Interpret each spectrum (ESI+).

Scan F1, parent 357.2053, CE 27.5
105.0701 9 C8H9+
107.0857 11 C8H11+
133.1010 11 C10H13+
177.0908 9 C11H13O2+
191.1064 6 C12H15O2+
219.1012 60 C13H15O3+
237.1116 66 C13H17O4+
283.1325 8 C18H19O3+ (loss of C4H10O)
339.1949 13 C22H27O3+ (loss of H2O)
357.2052 100 C22H29O4+ (precursor)
ID: The ion is C22H29O4+.

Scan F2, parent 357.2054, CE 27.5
81.0704 10 C6H9+
123.1168 33 C9H15+
135.0802 10 C9H11O+
149.0959 8 C10H13O+
175.0751 15 C11H11O2+
189.0907 17 C12H13O2+
217.0856 100 C13H13O3+
235.0960 88 C13H15O4+
339.1949 8 C22H27O3+ (loss of H2O)
357.2053 67 C22H29O4+ (precursor)
ID: The ion is C22H29O4+.

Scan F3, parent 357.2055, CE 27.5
69.0706 33 C5H9+
95.0860 20 C7H11+
121.1013 62 C9H13+
139.0388 32 C7H7O3+
203.1065 20 C13H15O2+
235.0961 20 C13H15O4+
311.2003 25 C21H27O2+ (loss of CH2O2)
329.2106 28 C21H29O3+ (loss of CO)
339.1951 26 C22H27O3+ (loss of H2O)
357.2056 100 C22H29O4+ (precursor)
ID: The ion is C22H29O4+.

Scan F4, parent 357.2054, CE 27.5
123.1168 14 C9H15+
137.0596 6 C8H9O2+
165.0544 100 C9H9O3+
179.0701 5 C10H11O3+
217.0856 6 C13H13O3+
219.1013 7 C13H15O3+
235.0961 5 C13H15O4+
237.1117 7 C13H17O4+
287.1637 78 C18H23O3+ (loss of C4H6O)
357.2054 25 C22H29O4+ (precursor)
ID: The ion is C22H29O4+.

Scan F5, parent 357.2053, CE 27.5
81.0704 3
109.0650 4
123.1168 13 C9H15+
137.0596 6 C8H9O2+
153.0545 2
165.0545 100 C9H9O3+
207.1014 3
287.1636 65 C18H23O3+ (loss of C4H6O)
288.1671 3
357.2053 3 C22H29O4+ (precursor)
ID: The ion is C22H29O4+.

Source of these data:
Study organism: Hypericum longistylum
Instrument: Q Exactive
Dataset: Reference metabolome of Hypericum longistylum, several tissues, redundant spectra removed
